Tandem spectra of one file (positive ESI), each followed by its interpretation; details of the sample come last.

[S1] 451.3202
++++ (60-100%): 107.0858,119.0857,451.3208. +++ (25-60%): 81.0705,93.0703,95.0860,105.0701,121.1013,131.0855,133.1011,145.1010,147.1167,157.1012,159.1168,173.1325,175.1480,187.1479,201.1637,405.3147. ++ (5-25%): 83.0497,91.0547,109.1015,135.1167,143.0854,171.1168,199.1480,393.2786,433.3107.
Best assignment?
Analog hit: enoxolone | CC1(C(=O)O)CCC2(C)CCC3(C)C(=CC(=O)C4C5(C)CCC(O)C(C)(C)C5CCC43C)C2C1 | [M+H-H2O]+ | delta -2.0157 | -H2. That gives C30H43O3+. Treat the relationship as a lead only. Energy setting: 27.5.
Peak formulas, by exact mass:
451.3208 = precursor
433.3107 = C30H41O2+ (H2O lost)
405.3147 = C29H41O+ (CH2O2 lost)
201.1637 = C15H21+
199.1480 = C15H19+
187.1479 = C14H19+
175.1480 = C13H19+
173.1325 = C13H17+
171.1168 = C13H15+
159.1168 = C12H15+
157.1012 = C12H13+
147.1167 = C11H15+
145.1010 = C11H13+
143.0854 = C11H11+
135.1167 = C10H15+
133.1011 = C10H13+
131.0855 = C10H11+
121.1013 = C9H13+
119.0857 = C9H11+
109.1015 = C8H13+
107.0858 = C8H11+
105.0701 = C8H9+
95.0860 = C7H11+
93.0703 = C7H9+
91.0547 = C7H7+
81.0705 = C6H9+

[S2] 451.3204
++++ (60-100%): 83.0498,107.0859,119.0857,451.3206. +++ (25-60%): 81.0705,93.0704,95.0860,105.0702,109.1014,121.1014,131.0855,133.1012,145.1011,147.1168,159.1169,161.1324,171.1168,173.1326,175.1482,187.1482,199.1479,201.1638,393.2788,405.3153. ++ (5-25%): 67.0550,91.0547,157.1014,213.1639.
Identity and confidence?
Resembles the [M+H]+ spectrum of a known compound (CC1(C(=O)O)CCC2(C)CCC3(C)C(=C2C1)CC(=O)C1C2(C)CCC(=O)C(C)(C)C2CCC13C, m/z 469.3312); the precursor differs by -H2O. Ion formula C30H43O3+. Likely change: water lost: an anhydro form, or an in-source dehydration ion of the same compound. The link is tentative. Energy setting: 27.5.
Peak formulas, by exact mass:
451.3206 = precursor
405.3153 = C29H41O+ (CH2O2 lost)
199.1479 = C15H19+
187.1482 = C14H19+
175.1482 = C13H19+
173.1326 = C13H17+
171.1168 = C13H15+
161.1324 = C12H17+
159.1169 = C12H15+
157.1014 = C12H13+
147.1168 = C11H15+
145.1011 = C11H13+
133.1012 = C10H13+
131.0855 = C10H11+
121.1014 = C9H13+
119.0857 = C9H11+
109.1014 = C8H13+
107.0859 = C8H11+
105.0702 = C8H9+
95.0860 = C7H11+
93.0704 = C7H9+
91.0547 = C7H7+
83.0498 = C5H7O+
81.0705 = C6H9+
67.0550 = C5H7+

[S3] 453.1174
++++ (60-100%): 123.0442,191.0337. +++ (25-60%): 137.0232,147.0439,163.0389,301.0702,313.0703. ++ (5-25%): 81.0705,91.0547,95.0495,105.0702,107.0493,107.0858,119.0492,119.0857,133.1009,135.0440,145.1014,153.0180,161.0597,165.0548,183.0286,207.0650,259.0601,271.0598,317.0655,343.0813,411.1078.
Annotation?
The ion is C24H21O9+. Energy setting: 27.5.
Peak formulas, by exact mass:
411.1078 = C22H19O8+ (C2H2O lost)
343.0813 = C18H15O7+
317.0655 = C16H13O7+
313.0703 = C17H13O6+
301.0702 = C16H13O6+
271.0598 = C15H11O5+
259.0601 = C14H11O5+
207.0650 = C11H11O4+
191.0337 = C10H7O4+
183.0286 = C8H7O5+
165.0548 = C9H9O3+
163.0389 = C9H7O3+
161.0597 = C10H9O2+
153.0180 = C7H5O4+
147.0439 = C9H7O2+
145.1014 = C11H13+
137.0232 = C7H5O3+
135.0440 = C8H7O2+
133.1009 = C10H13+
123.0442 = C7H7O2+
119.0857 = C9H11+
119.0492 = C8H7O+
107.0858 = C8H11+
107.0493 = C7H7O+
105.0702 = C8H9+
95.0495 = C6H7O+
91.0547 = C7H7+
81.0705 = C6H9+

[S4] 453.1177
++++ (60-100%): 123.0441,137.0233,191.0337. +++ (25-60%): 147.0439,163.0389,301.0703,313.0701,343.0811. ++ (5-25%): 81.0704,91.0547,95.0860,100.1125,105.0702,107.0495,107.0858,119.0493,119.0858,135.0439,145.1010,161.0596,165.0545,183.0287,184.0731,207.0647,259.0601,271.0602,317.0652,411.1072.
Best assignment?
The ion is C24H21O9+. Energy setting: 27.5.
Peak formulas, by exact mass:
411.1072 = C22H19O8+ (C2H2O lost)
343.0811 = C18H15O7+
317.0652 = C16H13O7+
313.0701 = C17H13O6+
301.0703 = C16H13O6+
271.0602 = C15H11O5+
259.0601 = C14H11O5+
207.0647 = C11H11O4+
191.0337 = C10H7O4+
184.0731 = C9H12O4+•
183.0287 = C8H7O5+
165.0545 = C9H9O3+
163.0389 = C9H7O3+
161.0596 = C10H9O2+
147.0439 = C9H7O2+
145.1010 = C11H13+
137.0233 = C7H5O3+
135.0439 = C8H7O2+
123.0441 = C7H7O2+
119.0858 = C9H11+
119.0493 = C8H7O+
107.0858 = C8H11+
107.0495 = C7H7O+
105.0702 = C8H9+
95.0860 = C7H11+
91.0547 = C7H7+
81.0704 = C6H9+

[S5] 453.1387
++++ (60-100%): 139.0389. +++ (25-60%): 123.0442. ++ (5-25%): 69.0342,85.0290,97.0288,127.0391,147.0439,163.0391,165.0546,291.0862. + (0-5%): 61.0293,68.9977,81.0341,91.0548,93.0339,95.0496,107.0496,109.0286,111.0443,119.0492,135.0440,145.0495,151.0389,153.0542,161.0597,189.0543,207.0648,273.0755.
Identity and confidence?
Ion C21H25O11+, likely [M+H]+ of C21H24O11; structure open. Energy setting: 27.5.
Peak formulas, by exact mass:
291.0862 = C15H15O6+
273.0755 = C15H13O5+
165.0546 = C9H9O3+
163.0391 = C9H7O3+
151.0389 = C8H7O3+
147.0439 = C9H7O2+
139.0389 = C7H7O3+
127.0391 = C6H7O3+
123.0442 = C7H7O2+
97.0288 = C5H5O2+
85.0290 = C4H5O2+
69.0342 = C4H5O+
Structure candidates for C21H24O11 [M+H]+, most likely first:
0.50 Catechin 7-O-glucopyranoside, OCC1OC(Oc2cc(O)c3c(c2)OC(c2ccc(O)c(O)c2)C(O)C3)C(O)C(O)C1O
0.17 Catechin-5-O-glucoside, OCC1OC(Oc2cc(O)cc3c2CC(O)C(c2ccc(O)c(O)c2)O3)C(O)C(O)C1O
0.07 Catechin 4'-O-glucopyranoside, OCC1OC(Oc2ccc(C3Oc4cc(O)cc(O)c4CC3O)cc2O)C(O)C(O)C1O
0.05 Catechin 3'-glucoside, OCC1OC(Oc2cc(C3Oc4cc(O)cc(O)c4CC3O)ccc2O)C(O)C(O)C1O
0.21 something else

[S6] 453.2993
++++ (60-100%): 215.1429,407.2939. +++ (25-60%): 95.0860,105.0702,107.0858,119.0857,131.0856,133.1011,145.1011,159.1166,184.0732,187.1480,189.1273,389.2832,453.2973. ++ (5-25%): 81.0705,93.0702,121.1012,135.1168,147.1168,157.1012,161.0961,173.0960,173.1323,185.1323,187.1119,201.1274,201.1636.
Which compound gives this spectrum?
Formula C29H40O4 ([M+H]+), rings plus double bonds: 10. No structure assigned. Energy setting: 27.5.
Peak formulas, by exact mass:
453.2973 = precursor
407.2939 = C28H39O2+ (CH2O2 lost)
389.2832 = C28H37O+ (CH2O2 + H2O lost)
215.1429 = C15H19O+
201.1636 = C15H21+
201.1274 = C14H17O+
189.1273 = C13H17O+
187.1480 = C14H19+
187.1119 = C13H15O+
185.1323 = C14H17+
184.0732 = C9H12O4+•
173.1323 = C13H17+
173.0960 = C12H13O+
161.0961 = C11H13O+
159.1166 = C12H15+
157.1012 = C12H13+
147.1168 = C11H15+
145.1011 = C11H13+
135.1168 = C10H15+
133.1011 = C10H13+
131.0856 = C10H11+
121.1012 = C9H13+
119.0857 = C9H11+
107.0858 = C8H11+
105.0702 = C8H9+
95.0860 = C7H11+
93.0702 = C7H9+
81.0705 = C6H9+

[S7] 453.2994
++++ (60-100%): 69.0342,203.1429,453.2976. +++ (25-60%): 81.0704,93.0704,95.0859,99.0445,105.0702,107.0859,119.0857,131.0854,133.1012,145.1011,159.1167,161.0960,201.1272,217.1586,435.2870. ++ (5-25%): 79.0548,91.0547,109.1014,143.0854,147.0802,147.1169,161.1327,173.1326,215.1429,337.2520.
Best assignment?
The ion is C29H41O4+. Energy setting: 27.5.
Peak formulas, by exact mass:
453.2976 = precursor
337.2520 = C24H33O+
217.1586 = C15H21O+
215.1429 = C15H19O+
203.1429 = C14H19O+
201.1272 = C14H17O+
173.1326 = C13H17+
161.1327 = C12H17+
161.0960 = C11H13O+
159.1167 = C12H15+
147.1169 = C11H15+
147.0802 = C10H11O+
145.1011 = C11H13+
143.0854 = C11H11+
133.1012 = C10H13+
131.0854 = C10H11+
119.0857 = C9H11+
109.1014 = C8H13+
107.0859 = C8H11+
105.0702 = C8H9+
99.0445 = C5H7O2+
95.0859 = C7H11+
93.0704 = C7H9+
91.0547 = C7H7+
81.0704 = C6H9+
79.0548 = C6H7+
69.0342 = C4H5O+

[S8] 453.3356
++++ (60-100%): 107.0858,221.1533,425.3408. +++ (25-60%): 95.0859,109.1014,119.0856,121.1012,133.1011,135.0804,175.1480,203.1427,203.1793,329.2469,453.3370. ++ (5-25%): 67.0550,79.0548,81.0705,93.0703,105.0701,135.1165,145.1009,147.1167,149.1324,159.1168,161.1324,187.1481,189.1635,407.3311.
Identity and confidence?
The ion is C30H45O3+. Energy setting: 27.5.
Peak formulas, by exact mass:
453.3370 = precursor
425.3408 = C29H45O2+ (CO lost)
407.3311 = C29H43O+ (CH2O2 lost)
329.2469 = C22H33O2+
221.1533 = C14H21O2+
203.1793 = C15H23+
203.1427 = C14H19O+
189.1635 = C14H21+
187.1481 = C14H19+
175.1480 = C13H19+
161.1324 = C12H17+
159.1168 = C12H15+
149.1324 = C11H17+
147.1167 = C11H15+
145.1009 = C11H13+
135.1165 = C10H15+
135.0804 = C9H11O+
133.1011 = C10H13+
121.1012 = C9H13+
119.0856 = C9H11+
109.1014 = C8H13+
107.0858 = C8H11+
105.0701 = C8H9+
95.0859 = C7H11+
93.0703 = C7H9+
81.0705 = C6H9+
79.0548 = C6H7+
67.0550 = C5H7+

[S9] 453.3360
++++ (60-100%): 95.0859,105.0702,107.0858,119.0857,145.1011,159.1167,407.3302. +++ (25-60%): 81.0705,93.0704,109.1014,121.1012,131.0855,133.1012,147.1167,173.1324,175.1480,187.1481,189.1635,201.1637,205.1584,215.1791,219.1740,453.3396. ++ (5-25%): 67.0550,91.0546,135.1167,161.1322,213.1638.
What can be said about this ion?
The ion is C30H45O3+. Energy setting: 27.5.
Peak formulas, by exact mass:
453.3396 = precursor
407.3302 = C29H43O+ (CH2O2 lost)
219.1740 = C15H23O+
215.1791 = C16H23+
213.1638 = C16H21+
205.1584 = C14H21O+
201.1637 = C15H21+
189.1635 = C14H21+
187.1481 = C14H19+
175.1480 = C13H19+
173.1324 = C13H17+
161.1322 = C12H17+
159.1167 = C12H15+
147.1167 = C11H15+
145.1011 = C11H13+
135.1167 = C10H15+
133.1012 = C10H13+
131.0855 = C10H11+
121.1012 = C9H13+
119.0857 = C9H11+
109.1014 = C8H13+
107.0858 = C8H11+
105.0702 = C8H9+
95.0859 = C7H11+
93.0704 = C7H9+
91.0546 = C7H7+
81.0705 = C6H9+
67.0550 = C5H7+

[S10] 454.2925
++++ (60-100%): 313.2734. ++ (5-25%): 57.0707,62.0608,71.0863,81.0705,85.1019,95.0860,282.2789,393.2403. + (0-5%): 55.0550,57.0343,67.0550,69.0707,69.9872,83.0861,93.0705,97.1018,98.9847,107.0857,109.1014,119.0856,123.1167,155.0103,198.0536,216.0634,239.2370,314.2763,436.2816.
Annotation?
lysophosphatidylethanolamine; LPE 16:0; C21H44NO7P; [M+H]+. The spectrum gives chain length, not branching or attachment site. Energy setting: 27.5.
Peak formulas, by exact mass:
393.2403 = C19H38O6P+ (C2H7NO lost)
313.2734 = C19H37O3+
282.2789 = C18H36NO+
155.0103 = C3H8O5P+
109.1014 = C8H13+
98.9847 = H4O4P+
95.0860 = C7H11+
85.1019 = C6H13+
83.0861 = C6H11+
81.0705 = C6H9+
71.0863 = C5H11+
62.0608 = C2H8NO+
57.0707 = C4H9+

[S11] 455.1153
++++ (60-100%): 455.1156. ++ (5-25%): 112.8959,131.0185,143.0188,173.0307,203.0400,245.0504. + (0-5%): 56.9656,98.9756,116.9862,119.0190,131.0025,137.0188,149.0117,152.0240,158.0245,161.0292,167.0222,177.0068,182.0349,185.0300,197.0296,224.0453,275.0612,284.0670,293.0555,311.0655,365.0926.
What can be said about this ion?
No annotation. Energy setting: 27.5.

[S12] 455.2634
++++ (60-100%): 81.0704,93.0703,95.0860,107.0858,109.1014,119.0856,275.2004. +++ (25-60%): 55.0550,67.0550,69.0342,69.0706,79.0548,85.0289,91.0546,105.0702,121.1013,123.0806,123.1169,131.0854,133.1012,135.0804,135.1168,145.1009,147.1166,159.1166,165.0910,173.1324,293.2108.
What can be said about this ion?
Level 3: related to the [M+H]+ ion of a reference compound, COC1OC(O)C2(CCC3(O2)C(C)CC2OC(=O)C4(C)CCCC3(C)C24)C1O, with +C3H6O (+58.0419 Da). So [M+H]+ of C24H38O8. The formula is firmer than the structure. Energy setting: 27.5.
Peak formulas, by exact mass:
173.1324 = C13H17+
159.1166 = C12H15+
147.1166 = C11H15+
145.1009 = C11H13+
135.1168 = C10H15+
135.0804 = C9H11O+
133.1012 = C10H13+
131.0854 = C10H11+
123.1169 = C9H15+
123.0806 = C8H11O+
121.1013 = C9H13+
119.0856 = C9H11+
109.1014 = C8H13+
107.0858 = C8H11+
105.0702 = C8H9+
95.0860 = C7H11+
93.0703 = C7H9+
91.0546 = C7H7+
81.0704 = C6H9+
79.0548 = C6H7+
69.0706 = C5H9+
69.0342 = C4H5O+
67.0550 = C5H7+
55.0550 = C4H7+

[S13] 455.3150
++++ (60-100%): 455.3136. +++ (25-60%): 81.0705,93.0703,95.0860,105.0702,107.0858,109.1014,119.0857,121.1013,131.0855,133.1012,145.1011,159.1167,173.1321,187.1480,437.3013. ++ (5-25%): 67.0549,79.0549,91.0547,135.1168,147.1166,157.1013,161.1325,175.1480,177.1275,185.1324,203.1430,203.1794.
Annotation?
Level 3: related to the [M+H-H2O]+ ion of Asiatic Acid, CC1CCC2(C(=O)O)CCC3(C)C(=CCC4C5(C)CC(O)C(O)C(C)(CO)C5CCC43C)C2C1C, with -CH4 (-16.0313 Da). That gives C29H43O4+. Treat the relationship as a lead only. Energy setting: 27.5.
Peak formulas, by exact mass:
455.3136 = precursor
203.1794 = C15H23+
203.1430 = C14H19O+
187.1480 = C14H19+
185.1324 = C14H17+
175.1480 = C13H19+
173.1321 = C13H17+
161.1325 = C12H17+
159.1167 = C12H15+
157.1013 = C12H13+
147.1166 = C11H15+
145.1011 = C11H13+
135.1168 = C10H15+
133.1012 = C10H13+
131.0855 = C10H11+
121.1013 = C9H13+
119.0857 = C9H11+
109.1014 = C8H13+
107.0858 = C8H11+
105.0702 = C8H9+
95.0860 = C7H11+
93.0703 = C7H9+
91.0547 = C7H7+
81.0705 = C6H9+
79.0549 = C6H7+
67.0549 = C5H7+

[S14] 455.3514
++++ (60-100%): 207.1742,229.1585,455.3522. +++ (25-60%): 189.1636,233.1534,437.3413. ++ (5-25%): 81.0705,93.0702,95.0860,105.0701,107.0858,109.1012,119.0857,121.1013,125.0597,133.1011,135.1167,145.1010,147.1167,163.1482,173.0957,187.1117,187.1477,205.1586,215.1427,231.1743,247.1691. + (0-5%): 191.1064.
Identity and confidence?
The ion is C30H47O3+. Energy setting: 27.5.
Peak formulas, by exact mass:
455.3522 = precursor
437.3413 = C30H45O2+ (H2O lost)
247.1691 = C16H23O2+
233.1534 = C15H21O2+
231.1743 = C16H23O+
229.1585 = C16H21O+
215.1427 = C15H19O+
207.1742 = C14H23O+
205.1586 = C14H21O+
191.1064 = C12H15O2+
189.1636 = C14H21+
187.1477 = C14H19+
187.1117 = C13H15O+
173.0957 = C12H13O+
163.1482 = C12H19+
147.1167 = C11H15+
145.1010 = C11H13+
135.1167 = C10H15+
133.1011 = C10H13+
125.0597 = C7H9O2+
121.1013 = C9H13+
119.0857 = C9H11+
109.1012 = C8H13+
107.0858 = C8H11+
105.0701 = C8H9+
95.0860 = C7H11+
93.0702 = C7H9+
81.0705 = C6H9+

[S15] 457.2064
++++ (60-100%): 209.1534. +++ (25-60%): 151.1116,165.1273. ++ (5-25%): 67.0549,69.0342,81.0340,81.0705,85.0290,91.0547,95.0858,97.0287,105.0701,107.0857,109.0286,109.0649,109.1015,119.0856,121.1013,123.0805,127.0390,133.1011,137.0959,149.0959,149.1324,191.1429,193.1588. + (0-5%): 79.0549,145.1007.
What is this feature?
The ion is C22H33O10+. Energy setting: 27.5.
Peak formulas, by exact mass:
209.1534 = C13H21O2+
193.1588 = C13H21O+
191.1429 = C13H19O+
165.1273 = C11H17O+
151.1116 = C10H15O+
149.1324 = C11H17+
149.0959 = C10H13O+
145.1007 = C11H13+
137.0959 = C9H13O+
133.1011 = C10H13+
127.0390 = C6H7O3+
123.0805 = C8H11O+
121.1013 = C9H13+
119.0856 = C9H11+
109.1015 = C8H13+
109.0649 = C7H9O+
109.0286 = C6H5O2+
107.0857 = C8H11+
105.0701 = C8H9+
97.0287 = C5H5O2+
95.0858 = C7H11+
91.0547 = C7H7+
85.0290 = C4H5O2+
81.0705 = C6H9+
81.0340 = C5H5O+
79.0549 = C6H7+
69.0342 = C4H5O+
67.0549 = C5H7+

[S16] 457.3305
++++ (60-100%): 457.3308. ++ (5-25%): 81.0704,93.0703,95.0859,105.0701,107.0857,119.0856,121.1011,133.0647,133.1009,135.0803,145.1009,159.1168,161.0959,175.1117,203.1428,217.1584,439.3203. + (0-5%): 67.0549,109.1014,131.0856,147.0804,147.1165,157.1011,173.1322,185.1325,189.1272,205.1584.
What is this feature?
The ion is C29H45O4+. Energy setting: 27.5.
Peak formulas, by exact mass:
457.3308 = precursor
439.3203 = C29H43O3+ (H2O lost)
217.1584 = C15H21O+
205.1584 = C14H21O+
203.1428 = C14H19O+
189.1272 = C13H17O+
185.1325 = C14H17+
175.1117 = C12H15O+
173.1322 = C13H17+
161.0959 = C11H13O+
159.1168 = C12H15+
157.1011 = C12H13+
147.1165 = C11H15+
147.0804 = C10H11O+
145.1009 = C11H13+
135.0803 = C9H11O+
133.1009 = C10H13+
133.0647 = C9H9O+
131.0856 = C10H11+
121.1011 = C9H13+
119.0856 = C9H11+
109.1014 = C8H13+
107.0857 = C8H11+
105.0701 = C8H9+
95.0859 = C7H11+
93.0703 = C7H9+
81.0704 = C6H9+
67.0549 = C5H7+

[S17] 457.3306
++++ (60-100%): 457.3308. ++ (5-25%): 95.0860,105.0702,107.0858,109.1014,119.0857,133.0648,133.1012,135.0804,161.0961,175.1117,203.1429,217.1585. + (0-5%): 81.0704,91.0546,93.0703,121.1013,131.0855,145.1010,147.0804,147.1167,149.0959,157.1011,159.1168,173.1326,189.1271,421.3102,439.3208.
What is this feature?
The ion is C29H45O4+. Energy setting: 27.5.
Peak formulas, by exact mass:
457.3308 = precursor
439.3208 = C29H43O3+ (H2O lost)
421.3102 = C29H41O2+ (2 H2O lost)
217.1585 = C15H21O+
203.1429 = C14H19O+
189.1271 = C13H17O+
175.1117 = C12H15O+
173.1326 = C13H17+
161.0961 = C11H13O+
159.1168 = C12H15+
157.1011 = C12H13+
149.0959 = C10H13O+
147.1167 = C11H15+
147.0804 = C10H11O+
145.1010 = C11H13+
135.0804 = C9H11O+
133.1012 = C10H13+
133.0648 = C9H9O+
131.0855 = C10H11+
121.1013 = C9H13+
119.0857 = C9H11+
109.1014 = C8H13+
107.0858 = C8H11+
105.0702 = C8H9+
95.0860 = C7H11+
93.0703 = C7H9+
91.0546 = C7H7+
81.0704 = C6H9+

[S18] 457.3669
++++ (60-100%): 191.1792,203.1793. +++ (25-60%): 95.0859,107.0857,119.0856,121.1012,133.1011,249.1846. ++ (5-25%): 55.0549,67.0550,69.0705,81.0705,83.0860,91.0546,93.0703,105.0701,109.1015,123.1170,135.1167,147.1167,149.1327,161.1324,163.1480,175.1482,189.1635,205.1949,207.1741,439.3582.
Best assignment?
Ion C30H49O3+, likely [M+H]+ of C30H48O3; structure open. Likely class: Prenol lipids. Energy setting: 27.5.
Peak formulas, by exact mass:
439.3582 = C30H47O2+ (H2O lost)
249.1846 = C16H25O2+
207.1741 = C14H23O+
205.1949 = C15H25+
203.1793 = C15H23+
191.1792 = C14H23+
189.1635 = C14H21+
175.1482 = C13H19+
163.1480 = C12H19+
161.1324 = C12H17+
149.1327 = C11H17+
147.1167 = C11H15+
135.1167 = C10H15+
133.1011 = C10H13+
123.1170 = C9H15+
121.1012 = C9H13+
119.0856 = C9H11+
109.1015 = C8H13+
107.0857 = C8H11+
105.0701 = C8H9+
95.0859 = C7H11+
93.0703 = C7H9+
91.0546 = C7H7+
83.0860 = C6H11+
81.0705 = C6H9+
69.0705 = C5H9+
67.0550 = C5H7+
55.0549 = C4H7+
Structure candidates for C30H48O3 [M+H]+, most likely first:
0.30 Oleanolic acid, CC1(C)CCC2(C(=O)O)CCC3(C)C(=CCC4C5(C)CCC(O)C(C)(C)C5CCC43C)C2C1
0.15 Ursolic acid, CC1CCC2(C(=O)O)CCC3(C)C(=CCC4C5(C)CCC(O)C(C)(C)C5CCC43C)C2C1C
0.08 CC(C)=C1CCC2(C(=O)O)CCC3(C)C(CCC4C5(C)CCC(O)C(C)(C)C5CCC43C)C12
0.04 28-oxoallobetulin, CC1(C)CCC23CCC4(C)C(CCC5C6(C)CCC(O)C(C)(C)C6CCC54C)C2C1OC3=O
0.03 Maprounic acid, CC1(C)CCC2(C(=O)O)CC=C3C(C)(CCC4C3(C)CCC3C(C)(C)C(O)CCC43C)C2C1
0.40 something else

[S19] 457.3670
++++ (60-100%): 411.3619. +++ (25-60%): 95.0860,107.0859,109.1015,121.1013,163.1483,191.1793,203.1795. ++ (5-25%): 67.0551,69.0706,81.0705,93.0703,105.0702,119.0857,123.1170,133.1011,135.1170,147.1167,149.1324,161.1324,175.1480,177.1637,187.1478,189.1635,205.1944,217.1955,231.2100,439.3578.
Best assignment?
Ion C30H49O3+, likely [M+H]+ of C30H48O3; structure open. Energy setting: 27.5.
Peak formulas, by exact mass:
439.3578 = C30H47O2+ (H2O lost)
411.3619 = C29H47O+ (CH2O2 lost)
231.2100 = C17H27+
217.1955 = C16H25+
205.1944 = C15H25+
203.1795 = C15H23+
191.1793 = C14H23+
189.1635 = C14H21+
187.1478 = C14H19+
177.1637 = C13H21+
175.1480 = C13H19+
163.1483 = C12H19+
161.1324 = C12H17+
149.1324 = C11H17+
147.1167 = C11H15+
135.1170 = C10H15+
133.1011 = C10H13+
123.1170 = C9H15+
121.1013 = C9H13+
119.0857 = C9H11+
109.1015 = C8H13+
107.0859 = C8H11+
105.0702 = C8H9+
95.0860 = C7H11+
93.0703 = C7H9+
81.0705 = C6H9+
69.0706 = C5H9+
67.0551 = C5H7+
Structure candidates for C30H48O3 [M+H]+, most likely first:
0.30 Oleanolic acid, CC1(C)CCC2(C(=O)O)CCC3(C)C(=CCC4C5(C)CCC(O)C(C)(C)C5CCC43C)C2C1
0.15 Ursolic acid, CC1CCC2(C(=O)O)CCC3(C)C(=CCC4C5(C)CCC(O)C(C)(C)C5CCC43C)C2C1C
0.08 CC(C)=C1CCC2(C(=O)O)CCC3(C)C(CCC4C5(C)CCC(O)C(C)(C)C5CCC43C)C12
0.04 28-oxoallobetulin, CC1(C)CCC23CCC4(C)C(CCC5C6(C)CCC(O)C(C)(C)C6CCC54C)C2C1OC3=O
0.03 Maprounic acid, CC1(C)CCC2(C(=O)O)CC=C3C(C)(CCC4C3(C)CCC3C(C)(C)C(O)CCC43C)C2C1
0.40 something else

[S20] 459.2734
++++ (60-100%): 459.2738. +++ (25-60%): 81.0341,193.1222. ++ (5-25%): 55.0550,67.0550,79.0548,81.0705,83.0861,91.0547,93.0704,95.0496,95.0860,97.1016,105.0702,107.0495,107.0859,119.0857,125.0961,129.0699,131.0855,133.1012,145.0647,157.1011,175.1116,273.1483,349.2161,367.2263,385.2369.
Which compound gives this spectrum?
The ion is C27H39O6+. Energy setting: 27.5.
Peak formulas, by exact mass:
459.2738 = precursor
385.2369 = C24H33O4+ (C3H6O2 lost)
367.2263 = C24H31O3+ (C3H8O3 lost)
349.2161 = C24H29O2+
273.1483 = C17H21O3+
193.1222 = C12H17O2+
175.1116 = C12H15O+
157.1011 = C12H13+
145.0647 = C10H9O+
133.1012 = C10H13+
131.0855 = C10H11+
129.0699 = C10H9+
125.0961 = C8H13O+
119.0857 = C9H11+
107.0859 = C8H11+
107.0495 = C7H7O+
105.0702 = C8H9+
97.1016 = C7H13+
95.0860 = C7H11+
95.0496 = C6H7O+
93.0704 = C7H9+
91.0547 = C7H7+
83.0861 = C6H11+
81.0705 = C6H9+
81.0341 = C5H5O+
79.0548 = C6H7+
67.0550 = C5H7+
55.0550 = C4H7+

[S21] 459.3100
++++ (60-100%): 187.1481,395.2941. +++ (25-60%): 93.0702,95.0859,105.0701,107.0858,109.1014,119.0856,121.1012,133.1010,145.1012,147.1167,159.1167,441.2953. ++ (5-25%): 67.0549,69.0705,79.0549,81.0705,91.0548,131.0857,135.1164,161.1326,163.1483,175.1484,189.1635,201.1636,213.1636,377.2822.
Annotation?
Level 3: related to the [M+H]+ ion of 3-O-Acetyl-16alpha-hydroxytrametenolic acid, CC(=O)OC1CCC2(C)C3=C(CCC2C1(C)C)C1(C)CC(O)C(C(CCC=C(C)C)C(=O)O)C1(C)CC3, with -C4H8 (-56.0626 Da). That gives C28H42O5 ([M+H]+). The scaffold is a hypothesis. Energy setting: 27.5.
Peak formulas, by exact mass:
213.1636 = C16H21+
201.1636 = C15H21+
189.1635 = C14H21+
187.1481 = C14H19+
175.1484 = C13H19+
163.1483 = C12H19+
161.1326 = C12H17+
159.1167 = C12H15+
147.1167 = C11H15+
145.1012 = C11H13+
135.1164 = C10H15+
133.1010 = C10H13+
131.0857 = C10H11+
121.1012 = C9H13+
119.0856 = C9H11+
109.1014 = C8H13+
107.0858 = C8H11+
105.0701 = C8H9+
95.0859 = C7H11+
93.0702 = C7H9+
91.0548 = C7H7+
81.0705 = C6H9+
79.0549 = C6H7+
69.0705 = C5H9+
67.0549 = C5H7+

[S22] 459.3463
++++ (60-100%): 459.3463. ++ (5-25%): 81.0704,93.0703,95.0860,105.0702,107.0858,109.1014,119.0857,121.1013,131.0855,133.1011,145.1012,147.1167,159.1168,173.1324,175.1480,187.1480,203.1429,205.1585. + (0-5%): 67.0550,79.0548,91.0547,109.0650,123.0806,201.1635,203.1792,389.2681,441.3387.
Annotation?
Ion C29H47O4+, likely [M+H]+ of C29H46O4; structure open. Energy setting: 27.5.
Peak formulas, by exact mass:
459.3463 = precursor
389.2681 = C24H37O4+ (C5H10 lost)
205.1585 = C14H21O+
203.1792 = C15H23+
203.1429 = C14H19O+
201.1635 = C15H21+
187.1480 = C14H19+
175.1480 = C13H19+
173.1324 = C13H17+
159.1168 = C12H15+
147.1167 = C11H15+
145.1012 = C11H13+
133.1011 = C10H13+
131.0855 = C10H11+
123.0806 = C8H11O+
121.1013 = C9H13+
119.0857 = C9H11+
109.1014 = C8H13+
109.0650 = C7H9O+
107.0858 = C8H11+
105.0702 = C8H9+
95.0860 = C7H11+
93.0703 = C7H9+
91.0547 = C7H7+
81.0704 = C6H9+
79.0548 = C6H7+
67.0550 = C5H7+
